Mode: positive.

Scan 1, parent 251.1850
strong (>30%): 133.0855 [C6H13O3+] 89.0592 [C4H9O2+]
medium (5-30%): 251.1843 [C12H27O5+ precursor] 195.1222 [C8H19O5+ loss of C4H8] 177.1117 [C8H17O4+ loss of C4H10O] 151.0960 [C6H15O4+] 145.1219 [C8H17O2+] 107.0698 [C4H11O3+] 101.0956 [C6H13O+] 83.0851 [C6H11+]
weak (<5%): 130.0859 73.0644 [C4H9O+] 57.0695 [C4H9+] 55.0539 [C4H7+]
Which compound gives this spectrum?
Neutral formula C12H26O5 ([M+H]+); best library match Tetraethyleneglycol monobutyl ether, SMILES C(COCCCC)OCCOCCOCCO. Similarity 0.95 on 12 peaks. RT = 5.1 min

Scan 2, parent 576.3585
strong (>30%): 133.0854 [C6H13O3+] 101.0592 [C5H9O2+] 89.0591 [C4H9O2+]
medium (5-30%): 244.1886 177.1110 [C8H17O4+] 131.0692 [C6H11O3+] 113.0588 [C6H9O2+] 107.0696 [C4H11O3+] 87.0435 [C4H7O2+]
weak (<5%): 466.8495 464.3859 375.0661 281.6990 250.9573 191.8201 175.0955 [C8H15O4+] 84.9117 83.9464
Which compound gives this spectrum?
Ion C25H54NO13+, likely [M+NH4]+ of C25H50O13; structure open. RT = 5.1 min.
Candidates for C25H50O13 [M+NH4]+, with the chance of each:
COC(=O)CCCOCCOCCOCCOCCOCCOCCOCCOCCOCCOCCO (in silico) 7%
CCOC(=O)CCOCCOCCOCCOCCOCCOCCOCCOCCOCCOCCO 5%
COCCOCCOCCOCCOCCOCCOCCOCCOCCOCCOCCC(=O)OC 3%
something else 85%

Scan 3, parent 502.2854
strong (>30%): 502.2884 [C21H44NO12+ precursor] 117.0540 [C5H9O3+] 99.0434 [C5H7O2+]
medium (5-30%): 484.2862 470.1754 161.0797 [C7H13O4+] 131.0697 [C6H11O3+] 87.0435 [C4H7O2+] 59.0489 [C3H7O+]
weak (<5%): 457.6817 287.1321 [C10H23O9+] 203.0250 194.1174 175.0959 [C8H15O4+] 164.8810 133.0851 [C6H13O3+] 129.0537 [C6H9O3+] 99.8856
What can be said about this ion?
Ion C21H44NO12+, likely [M+NH4]+ of C21H40O12; structure open. RT = 5.3 min.
Candidates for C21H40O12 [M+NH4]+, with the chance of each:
COC(=O)CCOCCOCCOCCOCCOCCOCCOCCOCCC(=O)O 28%
COC(=O)CCOCCOCCOCCOCCOCCOCCOCCOCC(=O)OC 14%
CC(=O)OCCOCCOCCOCCOCCOCCOCCOCCOCCC(=O)O 6%
something else 52%

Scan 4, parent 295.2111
strong (>30%): 133.0854 [C6H13O3+] 89.0592 [C4H9O2+]
medium (5-30%): 177.1115 [C8H17O4+] 145.1217 [C8H17O2+] 107.0697 [C4H11O3+] 101.0955 [C6H13O+]
weak (<5%): 239.1481 151.0960 134.0888 117.0905 90.0624 83.0850 [C6H11+] 73.0643 57.0695 55.0539
Identity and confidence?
Composition C14H31O6+; not identified further. RT = 5.3 min

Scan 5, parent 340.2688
strong (>30%): 295.2103 [C14H31O6+ loss of C2H7N] 239.1479 [C10H23O6+] 145.1216 [C8H17O2+] 133.0853 [C6H13O3+] 131.0696 [C6H11O3+] 126.0907 89.0591 [C4H9O2+]
medium (5-30%): 308.1122 296.2134 212.1272 189.1478 177.1113 [C8H17O4+] 145.0853 [C7H13O3+] 117.0540 [C5H9O3+] 101.0955 [C6H13O+] 90.0545 83.0850 [C6H11+] 73.0643 [C4H9O+]
Identity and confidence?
Composition C16H38NO6+; not identified further. Class: Organooxygen compounds. RT = 5.3 min

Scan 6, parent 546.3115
strong (>30%): 117.0539 [C5H9O3+]
medium (5-30%): 161.0800 [C7H13O4+] 131.0695 [C6H11O3+] 99.0434 [C5H7O2+] 87.0434 [C4H7O2+]
weak (<5%): 175.0967 143.0702 133.0858 115.0751 89.0594 59.0494
What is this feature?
Ion C23H48NO13+, likely [M+NH4]+ of C23H44O13; structure open. Class: Carboxylic acids and derivatives. RT = 5.4 min.
Candidates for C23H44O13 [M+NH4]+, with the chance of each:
COC(=O)CCOCCOCCOCCOCCOCCOCCOCCOCCOCCC(=O)O 18%
COC(=O)CCOCCOCCOCCOCCOCCOCCOCCOCCOCC(=O)OC 6%
something else 76%

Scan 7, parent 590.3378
strong (>30%): 117.0540 [C5H9O3+] 87.0434 [C4H7O2+]
medium (5-30%): 161.0802 [C7H13O4+] 131.0696 [C6H11O3+] 99.0434 [C5H7O2+]
weak (<5%): 175.0957 [C8H15O4+] 59.0490 [C3H7O+]
Annotation?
Ion C25H52NO14+, likely [M+NH4]+ of C25H48O14; structure open. RT = 5.5 min.
Candidates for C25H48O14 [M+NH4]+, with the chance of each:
COC(=O)CCOCCOCCOCCOCCOCCOCCOCCOCCOCCOCCC(=O)O 26%
CC(=O)OCCOCCOCCOCCOCCOCCOCCOCCOCCOCCOCCC(=O)O 5%
COC(=O)CCOCCOCCOCCOCCOCCOCCOCCOCCOCCOCC(=O)OC 3%
something else 66%

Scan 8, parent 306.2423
strong (>30%): 306.2411 [C19H32NO2+ precursor]
medium (5-30%): 163.1476 [C12H19+]
weak (<5%): 288.1602 288.1220 274.1428 274.1063 264.2315 [C17H30NO+ loss of C2H2O] 262.2520 [C18H32N+ loss of CO2] 246.2207 [C17H28N+ loss of C2H4O2] 246.1113 232.0952 181.1581 [C12H21O+] 170.1170 [C9H16NO2+] 135.1162 [C10H15+] 123.1163 [C9H15+] 109.1007 [C8H13+] 102.0544 [C4H8NO2+] 95.0850 [C7H11+]
What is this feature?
Composition C19H32NO2+; not identified further. RT = 5.6 min

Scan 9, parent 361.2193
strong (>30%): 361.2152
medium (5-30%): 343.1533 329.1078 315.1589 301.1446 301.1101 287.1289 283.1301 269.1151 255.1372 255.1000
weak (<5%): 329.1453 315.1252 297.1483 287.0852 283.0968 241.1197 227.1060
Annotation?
Unassigned. RT = 5.6 min

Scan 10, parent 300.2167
strong (>30%): 300.2159 [C16H30NO4+ precursor] 99.0435 [C5H7O2+]
medium (5-30%): 241.1426 [C13H21O4+ loss of C3H9N]
weak (<5%): 282.1500 268.1992 268.1518 158.1169 85.0278
What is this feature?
Composition C16H30NO4+; not identified further. RT = 5.6 min.
Candidates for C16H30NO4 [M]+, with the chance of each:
[4-carboxy-3-[(E)-oct-2-enoyl]oxybutyl]-trimethylazanium, CCCCCC=CC(=O)OC(CC[N+](C)(C)C)CC(=O)O 24%
something else 76%

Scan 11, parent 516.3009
strong (>30%): 117.0541 [C5H9O3+] 101.0592 [C5H9O2+]
medium (5-30%): 161.0802 [C7H13O4+]
weak (<5%): 59.0488 [C3H7O+]
Annotation?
Ion C22H46NO12+, likely [M+NH4]+ of C22H42O12; structure open. RT = 5.7 min.
Candidates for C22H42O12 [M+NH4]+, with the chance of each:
CCOC(=O)CCOCCOCCOCCOCCOCCOCCOCCOCC(=O)OC 6%
COC(=O)COCCOCCOCCOCCOCCOCCOCCOCCOCC(C)=O (in silico) 5%
COC(=O)CCCOCCOCCOCCOCCOCCOCCOCCOCC(=O)OC (in silico) 3%
something else 86%

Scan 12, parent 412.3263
strong (>30%): 117.0904 [C6H13O2+] 59.0487 [C3H7O+]
medium (5-30%): 394.2761 380.1318 367.2660 352.1380 233.1741 202.1587 [C14H20N+] 190.0778 189.0755 [C8H13O5+] 175.1321 [C9H19O3+] 131.0694 [C6H11O3+] 117.0537 [C5H9O3+] 115.0746 [C6H11O2+]
weak (<5%): 362.1201 338.1697 320.1138 57.0334 [C3H5O+]
Annotation?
Ion C20H46NO7+, likely [M+NH4]+ of C20H42O7; structure open. RT = 5.8 min.
Candidates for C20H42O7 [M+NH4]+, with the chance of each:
CCOC(C)COC(C)COC(C)COC(C)COC(C)COC(C)CO 44%
CCOCC(C)OCC(C)OCC(C)OCC(C)OCC(C)OCC(C)O 27%
something else 29%

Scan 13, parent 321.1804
strong (>30%): 289.1537 [C16H21N2O3+ loss of CH4O] 272.1272 [C16H18NO3+ loss of CH7NO] 150.0544 [C8H8NO2+]
medium (5-30%): 321.1808 [C17H25N2O4+ precursor] 304.1530 [C17H22NO4+ loss of NH3] 290.1570 273.1305 244.1323 [C15H18NO2+ loss of C2H7NO2] 230.1165 [C14H16NO2+ loss of C3H9NO2] 164.0701 [C9H10NO2+] 152.0700 [C8H10NO2+] 140.1065 [C8H14NO+] 138.0908 [C8H12NO+] 122.0595 [C7H8NO+] 97.0643 [C6H9O+]
weak (<5%): 303.1671 290.1018 276.1586
Which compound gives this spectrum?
Ion C17H25N2O4+, likely [M+H]+ of C17H24N2O4; structure open. RT = 5.9 min

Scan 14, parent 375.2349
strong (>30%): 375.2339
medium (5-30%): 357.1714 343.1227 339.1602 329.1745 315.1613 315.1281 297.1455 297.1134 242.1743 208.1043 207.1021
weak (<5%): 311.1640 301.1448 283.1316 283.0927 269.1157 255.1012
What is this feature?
Unknown. RT = 6.1 min

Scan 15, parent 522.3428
strong (>30%): 522.3393 [C29H48NO7+ precursor]
medium (5-30%): 505.3343 504.3306 [C29H46NO6+ loss of H2O] 434.3251 [C26H44NO4+ loss of C3H4O3] 110.0959 [C7H12N+]
weak (<5%): 487.3240 486.3200 [C29H44NO5+ loss of 2 H2O] 435.3280 417.3171 416.3149 [C26H42NO3+] 250.1808 123.0800 111.0992
Identity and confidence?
Ion formula probably C29H48NO7+. RT = 6.1 min

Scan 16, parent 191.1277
strong (>30%): 117.0541 [C5H9O3+ loss of C4H10O]
medium (5-30%): 173.0955 163.1110 163.0748 149.0956 145.1006 135.0647 [C5H11O4+ loss of C4H8] 131.0850 103.0384 [C4H7O3+ loss of C5H12O] 59.0496 [C3H7O+]
weak (<5%): 173.1318 159.0797 149.0591 135.1161 135.0798 131.0488 121.0643 107.0849
Identity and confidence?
Ion C9H19O4+, likely [M+H]+ of C9H18O4; structure open. RT = 6.2 min

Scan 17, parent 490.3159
strong (>30%): 490.3167 [C28H44NO6+ precursor] 472.3033 [C28H42NO5+ loss of H2O] 110.0957 [C7H12N+]
medium (5-30%): 416.3134 [C26H42NO3+ loss of C2H2O3]
weak (<5%): 479.9963 454.2901 444.3054 365.1694 332.2581
What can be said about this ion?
Composition C28H44NO6+; not identified further. RT = 6.2 min.
Candidates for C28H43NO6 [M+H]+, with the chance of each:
Borrelidin, CC1CC(C)CC(C)C(O)C(C#N)=CC=CCC(C2CCCC2C(=O)O)OC(=O)CC(O)C(C)C1 14%
something else 86%

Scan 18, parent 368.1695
strong (>30%): 294.1328 [C15H20NO5+ loss of C3H6O2] 262.1065 [C14H16NO4+]
medium (5-30%): 336.1418 [C17H22NO6+ loss of CH4O] 304.1169 [C16H18NO5+ loss of C2H8O2] 276.1219 [C15H18NO4+ loss of C3H8O3]
weak (<5%): 336.1799 336.1051 308.1535 290.1408 276.0843 248.1276 225.1585 220.0952 139.0383 131.0693 116.0695 112.1116 [C7H14N+] 73.0644
Which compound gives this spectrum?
Composition C18H26NO7+; not identified further. RT = 6.2 min

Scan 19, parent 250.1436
strong (>30%): 250.1428 [C14H20NO3+ precursor]
medium (5-30%): 190.1220 [C12H16NO+ loss of C2H4O2]
weak (<5%): 232.1324 [C14H18NO2+ loss of H2O] 191.1293 172.1115 [C12H14N+ loss of C2H6O3] 162.1272 [C11H16N+ loss of C3H4O3] 162.0908 [C10H12NO+ loss of C4H8O2] 134.0957 [C9H12N+] 97.0642 [C6H9O+]
Which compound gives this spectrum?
Composition C14H20NO3+; not identified further. RT = 6.3 min

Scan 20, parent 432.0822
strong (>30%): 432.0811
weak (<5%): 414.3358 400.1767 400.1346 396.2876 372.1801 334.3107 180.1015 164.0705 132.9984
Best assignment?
Not annotated. RT = 6.3 min

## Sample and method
Source given for the study: environmental samples
Acquired on: LTQ Orbitrap Elite
Material: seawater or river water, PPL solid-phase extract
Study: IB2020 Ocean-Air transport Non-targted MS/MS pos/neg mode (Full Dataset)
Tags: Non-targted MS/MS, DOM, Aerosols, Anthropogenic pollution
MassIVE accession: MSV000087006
